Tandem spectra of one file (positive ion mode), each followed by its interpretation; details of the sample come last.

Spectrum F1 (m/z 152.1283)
strong (>30%): 59.0496 [C3H7O+ (loss of C3H11NO2)]
medium (5-30%): 95.0493 100.0244 110.0602 111.0806 117.0911 [C6H13O2+ (loss of H2O + NH3)] 125.0714 128.0195 129.0200 130.0172
weak (<5%): 60.0530 79.0545 81.0337 91.0543 93.0700 101.0253 102.0220 105.0034 107.0011 107.0493 107.0607 107.0858 108.0445 109.0650 111.0444 112.0065 135.0555 136.0398
Call: Ion C6H18NO3+, likely [M+NH4]+ of C6H14O3; structure open. Class: Organooxygen compounds. Confidence 0.94. RT = 0.8 min.
Candidates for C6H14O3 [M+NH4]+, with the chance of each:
0.11 poly(propylene glycol) macromolecule, CC(O)COC(C)CO
0.07 1,1'-oxydi-2-propanol, CC(O)COCC(C)O
0.82 other

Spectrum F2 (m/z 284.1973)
strong (>30%): 116.0709 [C5H10NO2+] 124.0873 [C6H10N3+] 142.0978 [C6H12N3O+] 266.1865 [C14H24N3O2+ (loss of H2O)] 284.1969 [C14H26N3O3+ (precursor)]
medium (5-30%): 59.0497 [C3H7O+] 70.0655 [C4H8N+] 72.0811 [C4H10N+] 81.0450 [C4H5N2+] 84.0810 [C5H10N+] 85.0287 [C4H5O2+] 86.0966 [C5H12N+] 87.0442 [C4H7O2+] 89.0598 95.0604 [C5H7N2+] 97.0286 [C5H5O2+] 107.0605 [C6H7N2+] 110.0715 [C5H8N3+] 115.0393 [C5H7O3+] 125.0712 [C6H9N2O+] 126.0917 129.1027 [C6H13N2O+] 130.0866 [C6H12NO2+] 143.1183 [C7H15N2O+] 155.0704 [C8H11O3+] 248.1759 [C14H22N3O+ (loss of 2 H2O)] 266.1389 267.1901
Call: Ion C14H26N3O3+, likely [M+H]+ of C14H25N3O3; structure open. Confidence 0.81. RT = 0.8 min.
Candidates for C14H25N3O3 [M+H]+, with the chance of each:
0.06 O=C(CCCCCCCO)NC(CO)Cc1cnc[nH]1 (in silico)
0.05 CCC(O)CCCCC(=O)NC(CO)Cc1cnc[nH]1 (in silico)
0.89 other

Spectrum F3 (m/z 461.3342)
strong (>30%): 72.0811 [C4H10N+] 86.0966 [C5H12N+] 231.1705 [C11H23N2O3+]
medium (5-30%): 132.1022 [C6H14NO2+] 185.1653 [C10H21N2O+] 232.1736
weak (<5%): 55.0547 [C4H7+] 70.0655 75.9496 84.0808 [C5H10N+] 87.0998 93.0528 179.8295 180.9243 201.1994 212.8690 213.1604 218.1988 256.7912 306.3801
Call: Ion formula C22H45N4O6+; adduct and structure open. Class: Carboxylic acids and derivatives. Confidence 0.98. RT = 0.9 min

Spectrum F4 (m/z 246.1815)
strong (>30%): 72.0811 [C4H10N+] 84.0809 [C5H10N+] 246.1813 [C11H24N3O3+ (precursor)]
medium (5-30%): 55.0548 [C4H7+] 58.0656 [C3H8N+] 70.0655 [C4H8N+] 84.0445 [C4H6NO+] 86.0966 [C5H12N+] 90.0550 [C3H8NO2+] 104.1071 [C5H14NO+] 112.1123 [C7H14N+] 115.0504 [C4H7N2O2+] 118.0864 [C5H12NO2+] 129.1025 [C6H13N2O+] 129.1389 [C7H17N2+] 130.0503 [C5H8NO3+] 130.0867 [C6H12NO2+] 132.0771 [C4H10N3O2+] 132.1023 [C6H14NO2+] 133.1054 140.0823 146.1655 [C7H20N3+] 147.1131 [C6H15N2O2+ (loss of C5H9NO)] 148.0607 158.0813 [C7H12NO3+ (loss of C4H12N2)] 172.0970 [C8H14NO3+ (loss of C3H10N2)] 186.0878 229.1548 [C11H21N2O3+ (loss of NH3)]
Call: Ion C11H24N3O3+, likely [M+H]+ of C11H23N3O3; structure open. Class: Carboxylic acids and derivatives. Confidence 0.97. RT = 0.3 min.
Candidates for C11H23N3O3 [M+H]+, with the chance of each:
0.45 N8-succinylspermidine, NCCCNCCCCNC(=O)CCC(=O)O
0.55 other

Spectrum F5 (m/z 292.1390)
strong (>30%): 84.0809 [C5H10N+] 86.0965 [C5H12N+] 136.0622 228.1231 [C11H18NO4+ (loss of CH2O2 + H2O)] 256.1181 [C12H18NO5+ (loss of 2 H2O)] 274.1287 [C12H20NO6+ (loss of H2O)]
medium (5-30%): 70.0655 [C4H8N+] 72.0811 [C4H10N+] 81.0337 [C5H5O+] 88.0394 [C3H6NO2+] 98.0965 [C6H12N+] 107.0494 [C7H7O+] 114.0915 [C6H12NO+] 120.0812 [C8H10N+] 128.1072 [C7H14NO+] 129.1024 136.0760 [C8H10NO+] 152.0569 179.0817 187.1081 210.1128 [C11H16NO3+ (loss of CH6O4)] 229.1268 230.1389 [C11H20NO4+ (loss of CH2O3)] 246.1337 [C11H20NO5+ (loss of CH2O2)] 257.1210 275.1316 276.1443 292.1414 [C12H22NO7+ (precursor)]
Call: Ion C12H22NO7+, likely [M+H]+ of C12H21NO7; structure open. Confidence 0.84. RT = 0.5 min

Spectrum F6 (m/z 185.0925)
strong (>30%): 70.0654 [C4H8N+] 72.0810 [C4H10N+] 84.0809 [C5H10N+] 116.0708 [C5H10NO2+ (loss of C3H3NO)] 121.0762 [C7H9N2+ (loss of CH2O2 + H2O)] 125.0712 [C6H9N2O+ (loss of C2H4O2)] 126.0552 [C6H8NO2+ (loss of C2H5NO)] 128.0709 [C6H10NO2+ (loss of C2H3NO)] 137.0713 [C7H9N2O+ (loss of CH4O2)] 140.0709 [C7H10NO2+ (loss of CH3NO)] 149.0711 [C8H9N2O+ (loss of 2 H2O)] 167.0817 [C8H11N2O2+ (loss of H2O)] 167.1180 185.0925 [C8H13N2O3+ (precursor)]
medium (5-30%): 84.0445 [C4H6NO+] 85.0285 [C4H5O2+] 86.0965 [C5H12N+ (loss of C3HNO3)] 95.0604 [C5H7N2+ (loss of C3H6O3)] 98.0601 [C5H8NO+ (loss of C3H5NO2)] 112.0758 [C6H10NO+ (loss of C2H3NO2)] 114.0552 [C5H8NO2+ (loss of C3H5NO)] 115.0504 [C4H7N2O2+ (loss of C4H6O)] 126.0915 [C7H12NO+ (loss of CHNO2)] 129.1025 [C6H13N2O+ (loss of C2O2)] 138.0553 [C7H8NO2+ (loss of CH5NO)] 139.0870 [C7H11N2O+ (loss of CH2O2)] 144.0658 [C6H10NO3+ (loss of C2H3N)] 168.0657 [C8H10NO3+ (loss of NH3)]
Call: Ion C8H13N2O3+, likely [M+H]+ of C8H12N2O3; structure open. Confidence 0.81. RT = 0.4 min

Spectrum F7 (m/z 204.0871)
strong (>30%): 60.0448 [C2H6NO+] 72.0811 [C4H10N+] 118.0864 [C5H12NO2+ (loss of C3H2O3)] 158.1289 159.1129 186.0765 [C8H12NO4+ (loss of H2O)]
medium (5-30%): 57.0452 70.0654 [C4H8N+] 71.0495 [C4H7O+] 71.0607 84.0445 [C4H6NO+] 84.0809 [C5H10N+] 87.0554 97.0285 [C5H5O2+] 112.0871 114.0552 [C5H8NO2+ (loss of C3H6O3)] 114.0916 [C6H12NO+ (loss of C2H2O4)] 126.0553 [C6H8NO2+ (loss of C2H6O3)] 130.0502 [C5H8NO3+ (loss of C3H6O2)] 134.0815 [C5H12NO3+ (loss of C3H2O2)] 138.0553 [C7H8NO2+ (loss of CH6O3)] 140.0710 [C7H10NO2+ (loss of CH2O2 + H2O)] 142.0502 [C6H8NO3+ (loss of C2H6O2)] 168.0658 [C8H10NO3+ (loss of 2 H2O)] 187.0800 187.1081 204.0871 [C8H14NO5+ (precursor)]
weak (<5%): 144.0658 [C6H10NO3+ (loss of C2H4O2)]
Call: Ion formula C8H14NO5+; adduct and structure open. Confidence 1.00. RT = 0.3 min

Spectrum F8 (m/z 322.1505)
strong (>30%): 86.0965 [C5H12N+] 258.1337 [C12H20NO5+ (loss of CH2O2 + H2O)] 276.1444 [C12H22NO6+ (loss of CH2O2)] 286.1286 [C13H20NO6+ (loss of 2 H2O)] 304.1393 [C13H22NO7+ (loss of H2O)]
medium (5-30%): 70.0654 [C4H8N+] 72.0811 [C4H10N+] 81.0337 [C5H5O+] 81.0701 [C6H9+] 84.0446 [C4H6NO+] 84.0809 [C5H10N+] 88.0394 [C3H6NO2+] 107.0856 [C8H11+] 111.0442 [C6H7O2+] 125.0965 [C8H13O+] 128.1073 [C7H14NO+] 129.1023 130.0866 [C6H12NO2+] 132.1022 [C6H14NO2+] 164.1075 [C10H14NO+] 210.1128 [C11H16NO3+] 240.1233 [C12H18NO4+ (loss of CH6O4)] 248.0771 [C9H14NO7+ (loss of C4H10O)] 259.1373 277.1474 287.1324 305.1429 322.1512 [C13H24NO8+ (precursor)]
Call: Ion C13H24NO8+, likely [M+H]+ of C13H23NO8; structure open. Class: Carboxylic acids and derivatives. Confidence 0.95. RT = 0.6 min

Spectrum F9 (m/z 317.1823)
strong (>30%): 86.0966 [C5H12N+] 169.0609 [C7H9N2O3+] 201.1240 [C9H17N2O3+]
medium (5-30%): 70.0656 [C4H8N+] 72.0811 [C4H10N+] 74.0605 [C3H8NO+] 75.0556 [C2H7N2O+] 84.0447 [C4H6NO+] 84.0809 [C5H10N+] 87.0555 [C3H7N2O+] 88.0394 [C3H6NO2+] 110.0604 [C6H8NO+] 110.0716 [C5H8N3+] 116.0708 [C5H10NO2+] 129.0663 [C5H9N2O2+] 129.1027 [C6H13N2O+] 132.1024 [C6H14NO2+] 141.0662 [C6H9N2O2+] 152.0350 [C7H6NO3+] 158.0926 [C6H12N3O2+] 173.1289 [C8H17N2O2+] 184.0435 186.0877 [C7H12N3O3+] 200.1401 [C9H18N3O2+] 211.0875 243.1343 [C11H19N2O4+ (loss of C2H6N2O)] 254.1500 [C12H20N3O3+ (loss of CH5NO2)] 301.1193
Call: Ion C13H25N4O5+, likely [M+H]+ of C13H24N4O5; structure open. Class: Carboxylic acids and derivatives. Confidence 0.95. RT = 0.7 min

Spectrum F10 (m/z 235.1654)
strong (>30%): 84.0809 [C5H10N+] 86.0965 [C5H12N+] 98.9190 104.1071 [C5H14NO+] 164.1072 [C10H14NO+ (loss of H9NO3)] 235.1653 [C10H23N2O4+ (precursor)]
medium (5-30%): 72.0811 [C4H10N+] 81.0337 [C5H5O+] 85.0843 100.9171 103.1231 [C5H15N2+] 181.1338 [C10H17N2O+ (loss of 3 H2O)] 182.1180 [C10H16NO2+ (loss of 2 H2O + NH3)] 199.1446 [C10H19N2O2+ (loss of 2 H2O)] 200.1287 [C10H18NO3+ (loss of H2O + NH3)] 217.1548 [C10H21N2O3+ (loss of H2O)] 218.1388 [C10H20NO4+ (loss of NH3)]
weak (<5%): 87.0998 98.0601 98.0966 106.9507 122.9247 128.1073 145.1338 158.1176 [C8H16NO2+ (loss of C2H7NO2)] 165.1105 183.1216 200.1479
Call: Ion C10H23N2O4+, likely [M+H]+ of C10H22N2O4; structure open. Class: Organooxygen compounds. Confidence 0.94. RT = 0.2 min.
Candidates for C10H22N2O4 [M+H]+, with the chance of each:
0.39 1-(5-aminopentylamino)-3,4,5-trihydroxypentan-2-one, NCCCCCNCC(=O)C(O)C(O)CO
0.03 NCCCCCNCC1OC(O)C(O)C1O (in silico)
0.58 other

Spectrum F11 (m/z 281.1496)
strong (>30%): 72.0811 [C4H10N+] 136.0761 [C8H10NO+]
medium (5-30%): 130.0503 137.0794 165.0548 [C9H9O3+] 182.0816 [C9H12NO3+ (loss of C5H9NO)] 281.1497 [C14H21N2O4+ (precursor)]
weak (<5%): 55.0548 [C4H7+] 73.0844 84.0809 86.0966 91.0543 [C7H7+] 107.0493 116.0709 119.0494 [C8H7O+] 120.0810 121.0650 123.0794 169.0587 234.1124 235.1443 [C13H19N2O2+ (loss of CH2O2)] 262.1078 264.1234
Call: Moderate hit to Val-Tyr, CC(C)C(N)C(=O)NC(Cc1ccc(O)cc1)C(=O)O; C14H20N2O4 as [M+H]+. The formula is firmer than the structure. The spectrum does not separate it from Tyrosyl-Valine (CC(C)C(NC(=O)C(N)Cc1ccc(O)cc1)C(=O)O). Class: Organic acids and derivatives > Carboxylic acids and derivatives. RT = 0.6 min

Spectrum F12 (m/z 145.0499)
strong (>30%): 84.9599 99.0442 [C5H7O2+ (loss of CH2O2)] 100.1122 122.0195
medium (5-30%): 53.0391 [C4H5+ (loss of C2H4O4)] 57.0340 [C3H5O+ (loss of C3H4O3)] 71.0495 [C4H7O+ (loss of C2H2O3)] 72.0810 81.0337 [C5H5O+ (loss of CH2O2 + H2O)] 82.0653 85.0285 [C4H5O2+ (loss of C2H4O2)] 98.0601 98.0966 100.0477 100.0757 101.1157 102.9704 110.0603 111.0442 121.9664 123.9647 127.0393 [C6H7O3+ (loss of H2O)] 128.0709 129.0549 145.0498 [C6H9O4+ (precursor)]
weak (<5%): 83.0493 [C5H7O+ (loss of CH2O3)] 104.0087 118.9677
Call: Ion formula C6H9O4+; adduct and structure open. Confidence 1.00. RT = 0.1 min

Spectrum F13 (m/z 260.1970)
strong (>30%): 84.0809 [C5H10N+] 86.0965 [C5H12N+]
medium (5-30%): 72.0811 [C4H10N+] 114.0664 [C4H8N3O+] 129.1025 [C6H13N2O+] 130.0502 [C5H8NO3+] 143.1181 [C7H15N2O+] 147.1130 [C6H15N2O2+] 148.0607 243.1704 [C12H23N2O3+ (loss of NH3)] 260.1969 [C12H26N3O3+ (precursor)]
weak (<5%): 69.0702 [C5H9+] 84.0445 85.0285 85.0842 87.0998 101.1074 130.0866 [C6H12NO2+] 147.0767 [C5H11N2O3+] 171.1129
Call: Ion C12H26N3O3+, likely [M+H]+ of C12H25N3O3; structure open. Class: Carboxylic acids and derivatives. Confidence 0.99. RT = 0.3 min.
Candidates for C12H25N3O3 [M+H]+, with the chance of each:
0.17 isoleucyl-lysine, CCC(C)C(N)C(=O)NC(CCCCN)C(=O)O
0.10 leucyllysine, CC(C)CC(N)C(=O)NC(CCCCN)C(=O)O
0.04 H-Lys-Leu-OH, CC(C)CC(NC(=O)C(N)CCCCN)C(=O)O
0.04 Lysyl-Isoleucine, CCC(C)C(NC(=O)C(N)CCCCN)C(=O)O
0.65 other

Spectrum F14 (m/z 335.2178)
strong (>30%): 84.0809 [C5H10N+] 86.0965 [C5H12N+] 251.1755 [C14H23N2O2+ (loss of CH8O4)]
medium (5-30%): 56.0500 [C3H6N+] 70.0654 [C4H8N+] 72.0811 [C4H10N+] 104.0529 120.0810 [C8H10N+] 128.0709 [C6H10NO2+] 129.1023 [C6H13N2O+] 143.1182 [C7H15N2O+] 150.0586 154.1228 [C9H16NO+] 156.1386 [C9H18NO+] 164.1073 [C10H14NO+] 166.0533 173.1288 [C8H17N2O2+] 173.1652 [C9H21N2O+] 174.1318 176.1069 [C11H14NO+] 187.1445 [C9H19N2O2+] 188.1476 220.1197 252.1792 281.1497 281.1855 [C15H25N2O3+ (loss of 3 H2O)] 317.2067 [C15H29N2O5+ (loss of H2O)] 335.2184 [C15H31N2O6+ (precursor)]
Call: Ion C15H31N2O6+, likely [M+H]+ of C15H30N2O6; structure open. Confidence 0.76. RT = 0.5 min

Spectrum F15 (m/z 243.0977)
strong (>30%): 127.0505 [C5H7N2O2+]
medium (5-30%): 81.0336 [C5H5O+] 83.0605 84.0445 [C4H6NO+] 84.0809 86.0965 99.0441 [C5H7O2+] 117.0548 [C5H9O3+] 128.0538 197.1289
weak (<5%): 69.0338 [C4H5O+] 70.0654 71.0494 [C4H7O+] 72.0811 73.0287 [C3H5O2+] 87.0441 100.0757 116.0708 120.0810 129.0661 129.1025 132.1022 166.0866 196.1449
Call: Formula C10H14N2O5, ion [M+H]+. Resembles Thymidine (Cc1cn(C2CC(O)C(CO)O2)c(=O)[nH]c1=O) but not peak for peak; possibly an isomer. Belongs to Nucleosides, nucleotides, and analogues > Pyrimidine nucleosides. RT = 0.5 min

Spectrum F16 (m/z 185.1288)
strong (>30%): 126.0916 [C7H12NO+ (loss of C2H5NO)]
medium (5-30%): 98.0601 [C5H8NO+ (loss of C4H9NO)] 100.0757 [C5H10NO+ (loss of C4H7NO)] 125.1076 [C7H13N2+ (loss of C2H4O2)] 127.0949 143.1182 [C7H15N2O+ (loss of C2H2O)] 185.1289 [C9H17N2O2+ (precursor)]
weak (<5%): 85.0285 86.0965 [C5H12N+ (loss of C4H5NO2)] 109.0650 128.1073 145.1339
Call: Ion formula C9H17N2O2+; adduct and structure open. Confidence 1.00. RT = 0.7 min

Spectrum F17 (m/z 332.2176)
strong (>30%): 72.0811 [C4H10N+] 86.0966 [C5H12N+] 185.1653 [C10H21N2O+]
medium (5-30%): 70.0654 [C4H8N+] 84.0809 [C5H10N+] 90.0550 [C3H8NO2+] 102.0550 [C4H8NO2+] 136.0622 149.0599 [C9H9O2+] 186.1686 197.1292 [C10H17N2O2+] 201.0874 [C8H13N2O4+] 213.1602 [C11H21N2O2+] 215.1392 [C10H19N2O3+] 243.1341 [C11H19N2O4+ (loss of C4H11NO)]
weak (<5%): 60.0449 69.0702 84.0445 [C4H6NO+] 87.0999 116.0708 129.1026 [C6H13N2O+] 130.0866 155.0340 157.0609 216.1427 244.1382
Call: Ion C15H30N3O5+, likely [M+H]+ of C15H29N3O5; structure open. Confidence 0.97. RT = 0.7 min

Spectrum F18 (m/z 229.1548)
strong (>30%): 229.1548 [C11H21N2O3+ (precursor)]
medium (5-30%): 70.0655 [C4H8N+] 72.0811 [C4H10N+] 84.0445 [C4H6NO+] 84.0809 [C5H10N+] 100.0758 [C5H10NO+] 118.0865 [C5H12NO2+] 129.1025 [C6H13N2O+] 142.0866 [C7H12NO2+ (loss of C4H9NO)] 142.1230 [C8H16NO+ (loss of C3H5NO2)] 183.1133 [C9H15N2O2+ (loss of C2H6O)]
weak (<5%): 58.0656 [C3H8N+] 60.0813 [C3H10N+] 81.0337 [C5H5O+] 86.0602 [C4H8NO+] 86.0966 [C5H12N+] 98.0601 [C5H8NO+] 113.0348 [C4H5N2O2+] 115.0868 [C5H11N2O+] 116.0708 [C5H10NO2+] 139.0870 [C7H11N2O+ (loss of C4H10O2)] 159.0766 [C6H11N2O3+ (loss of C5H10)] 172.0970 [C8H14NO3+ (loss of C3H7N)] 184.1085 193.0977 211.1080 212.0920 213.1965
Call: Ion formula C11H21N2O3+; adduct and structure open. Confidence 0.92. RT = 0.4 min

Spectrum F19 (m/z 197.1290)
strong (>30%): 179.1182 [C10H15N2O+ (loss of H2O)] 197.1290 [C10H17N2O2+ (precursor)]
medium (5-30%): 85.0286 [C4H5O2+] 95.0605 [C5H7N2+] 127.0392 145.0500 151.1232 [C9H15N2+ (loss of CH2O2)] 180.1216
weak (<5%): 72.0811 84.0810 93.0701 95.0493 [C6H7O+] 96.0682 97.0286 [C5H5O2+] 97.0762 [C5H9N2+] 99.0442 [C5H7O2+ (loss of C5H10N2)] 111.0443 111.0807 112.0871 121.0651 123.0443 125.0713 135.0810 [C9H11O+ (loss of CH6N2O)] 139.0756 [C8H11O2+ (loss of C2H6N2)] 152.0709 152.1266 158.0030 181.0864
Call: Tentative composition C10H17N2O2+. Confidence 0.83. RT = 0.7 min

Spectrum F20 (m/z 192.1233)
strong (>30%): 70.0655 86.0965 97.0649 [C6H9O+ (loss of C2H9NO3)] 111.0806 [C7H11O+ (loss of CH7NO3)] 115.0756 [C6H11O2+ (loss of C2H7NO2)] 129.0549 [C6H9O3+ (loss of C2H9NO)] 139.0758 [C8H11O2+ (loss of 2 H2O + NH3)] 157.0861 [C8H13O3+ (loss of H2O + NH3)] 160.0758
medium (5-30%): 69.0702 [C5H9+] 83.0858 [C6H11+] 84.0810 87.0443 [C4H7O2+] 101.0598 [C5H9O2+ (loss of C3H9NO2)] 111.0442 [C6H7O2+ (loss of C2H11NO2)] 114.0916 116.0708 120.0810 127.0757 [C7H11O2+ (loss of CH7NO2)] 129.0911 [C7H13O2+ (loss of CH5NO2)] 148.0759 157.0497 158.0890 170.9733 175.0507 175.0966 [C8H15O4+ (loss of NH3)] 177.0914 188.9249
Call: Ion formula C8H18NO4+; adduct and structure open. Confidence 1.00. RT = 0.5 min

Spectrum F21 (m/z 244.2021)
strong (>30%): 100.0758 [C5H10NO+] 244.2021 [C12H26N3O2+ (precursor)]
medium (5-30%): 72.0811 [C4H10N+] 86.0965 [C5H12N+] 101.0791 114.0916 [C6H12NO+] 116.0708 [C5H10NO2+] 128.1073 [C7H14NO+] 183.1133 200.1287 227.1755 [C12H23N2O2+ (loss of NH3)] 228.1232 228.1346
weak (<5%): 70.0655 83.0605 84.0445 84.0809 113.0347 118.0864 129.1025 131.0580 145.1339 182.1181 218.1389 229.1185
Call: Ion C12H26N3O2+, likely [M+H]+ of C12H25N3O2; structure open. Class: Carboxylic acids and derivatives. Confidence 0.94. RT = 0.4 min.
Candidates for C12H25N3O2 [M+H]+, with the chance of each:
0.17 CCC(=O)NCCCCNCCCNC(C)=O (in silico)
0.04 CCC(=O)NCCCNCCCCNC(C)=O (in silico)
0.79 other

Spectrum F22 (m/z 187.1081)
strong (>30%): 72.0811 [C4H10N+] 116.0708 [C5H10NO2+ (loss of C3H5NO)]
medium (5-30%): 70.0654 [C4H8N+] 84.0445 [C4H6NO+] 84.0809 [C5H10N+] 100.0757 [C5H10NO+ (loss of C3H5NO2)] 115.0504 [C4H7N2O2+ (loss of C4H8O)] 117.0741 128.0708 [C6H10NO2+ (loss of C2H5NO)] 144.0770 165.0068 187.1081 [C8H15N2O3+ (precursor)]
weak (<5%): 86.0965 99.0553 118.0864 126.0916 129.1025 130.0502 130.0866 [C6H12NO2+ (loss of C2H3NO)] 137.0121 142.0502 142.0865 171.1494
Call: Ion C8H15N2O3+, likely [M+H]+ of C8H14N2O3; structure open. Class: Carboxylic acids and derivatives. Confidence 0.98. RT = 0.3 min.
Candidates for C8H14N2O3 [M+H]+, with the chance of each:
0.47 Alanyl-proline, CC(N)C(=O)N1CCCC1C(=O)O
0.04 1-[2-(methylamino)acetyl]pyrrolidine-2-carboxylic acid, CNCC(=O)N1CCCC1C(=O)O
0.49 other
